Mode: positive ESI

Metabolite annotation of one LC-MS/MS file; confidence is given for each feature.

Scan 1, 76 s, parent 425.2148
85.0627 35
119.0153 35
123.0494 55
139.0422 69
177.0001 33
202.0161 46
216.9982 41
223.0955 999 C12H15O4+
224.0994 124
225.1087 740 C10H18NaO4+
226.1110 169
227.0954 76
239.0534 33
239.1284 57 C13H19O4+
292.0973 40
293.0838 36
345.1287 65
423.1649 64
Annotation?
Composition C20H34NaO8+; not identified further. Class: Macrolides and analogues.

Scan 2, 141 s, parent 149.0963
105.0694 50 C8H9+ loss of C2H4O
107.0494 999 C7H7O+ loss of C3H6
108.0496 142
121.0960 72
132.0813 69
138.0581 105
147.0455 67
149.0954 233 C10H13O+ (precursor)
Annotation?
Ion C10H13O+, likely [M+H]+ of C10H12O; structure open.
Chance of each structure for C10H14O2 [M+H-H2O]+: 4-(3-hydroxybutyl)phenol, CC(O)CCc1ccc(O)cc1 (11%); other (89%)

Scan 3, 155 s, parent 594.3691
89.0579 177
101.0598 34
133.0849 330 C6H13O3+
134.0893 52
145.0868 43
177.1119 73 C8H17O4+
239.1477 59 C10H23O6+
279.1174 30
351.1772 49
353.1919 42
577.3417 999 C25H53O14+ loss of NH3
578.3483 289
579.3428 47
591.1785 31
591.2573 40
594.3715 547 C25H56NO14+ (precursor)
Best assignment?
Ion C25H56NO14+, likely [M+NH4]+ of C25H52O14; structure open.
Chance of each structure for C25H52O14 [M+NH4]+: OCCOCCOCCOCCOCCOCCOCC(O)COCCOCCOCCOCCOCCO (in silico) (6%); OCCOCCOCCOCCOCCOCCOCCOCC(O)COCCOCCOCCOCCO (in silico) (4%); other (90%)

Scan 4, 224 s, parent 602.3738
89.0586 126 C4H9O2+
125.1014 56
133.0863 152 C6H13O3+
177.1134 74
184.0733 65
197.1181 136
215.1265 787 C11H19O4+
241.1392 58
259.1558 169 C16H21NO2+•
260.1565 57
347.2105 87
382.0986 62
567.3356 226 C27H51O12+ loss of H2O + NH3
568.3439 74
585.3503 259
599.3000 92
599.3518 74
602.3717 999 C27H56NO13+ (precursor)
What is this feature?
Composition C27H56NO13+; not identified further.

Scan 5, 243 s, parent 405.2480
83.0861 38
97.1008 64 C7H13+
125.0957 172 C8H13O+
143.1065 65 C8H15O2+
153.0927 34
171.1004 132 C9H15O3+
189.1143 172
214.1245 36
217.1430 182 C11H21O4+
227.1272 315 C12H19O4+
245.1388 428 C12H21O5+
246.1457 54
343.1802 36
369.2278 195 C20H33O6+ loss of 2 H2O
387.2372 999 C20H35O7+ loss of H2O
388.2389 177
389.2425 54
403.2144 54
Annotation?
Composition C20H37O8+; not identified further. Class: Fatty Acyls.

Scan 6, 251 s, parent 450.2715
97.1019 84 C7H13+
125.0964 102 C8H13O+
171.1012 91 C9H15O3+
189.1106 91
215.1376 106
227.1265 999 C12H19O4+
228.1293 131
230.1610 84
245.0714 109
245.1404 459 C15H19NO2+•
246.1397 97
257.1523 93
301.0999 102
397.2231 281 C21H33O7+ loss of 2 H2O + NH3
398.2283 89
415.2332 691 C21H35O8+ loss of H2O + NH3
433.2516 104
448.2344 202
Identity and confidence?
Composition C21H40NO9+; not identified further.

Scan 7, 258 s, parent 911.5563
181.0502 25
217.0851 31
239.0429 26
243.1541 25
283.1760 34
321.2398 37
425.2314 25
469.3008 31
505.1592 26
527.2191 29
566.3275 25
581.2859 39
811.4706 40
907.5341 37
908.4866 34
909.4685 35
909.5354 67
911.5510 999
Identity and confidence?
No annotation.

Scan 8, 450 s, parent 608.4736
83.0859 31
89.0586 82
133.0861 32
215.1275 36
309.2788 999 C20H37O2+
310.2849 322
311.2935 211 C20H39O2+
331.1740 72 C16H27O7+
591.4498 167
592.4559 67
605.3733 64
605.8834 41
606.4041 61
606.8953 39
608.4718 317 C32H66NO9+ (precursor)
Best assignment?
Ion C32H66NO9+, likely [M+NH4]+ of C32H62O9; structure open.
Chance of each structure for C32H62O9 [M+NH4]+: CCCCCCCCC=CCCCCCCCC(=O)OCCOCCOCCOCCOCCOCCOCCO (in silico) (17%); other (83%)

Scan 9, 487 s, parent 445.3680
83.0835 98
121.0985 107
149.1318 150 C11H17+
159.1186 187
171.1151 127
173.0901 102
191.1044 100
201.1608 121
245.1564 98
275.2735 95 C20H35+
315.2364 127
381.3502 303 C28H45+ loss of CH2O2 + H2O
382.3534 130
409.3454 307 C29H45O+ loss of 2 H2O
427.3580 999 C29H47O2+ loss of H2O
428.3573 155
442.3738 95
445.3638 235 C29H49O3+ (precursor)
Annotation?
Composition C29H49O3+; not identified further.
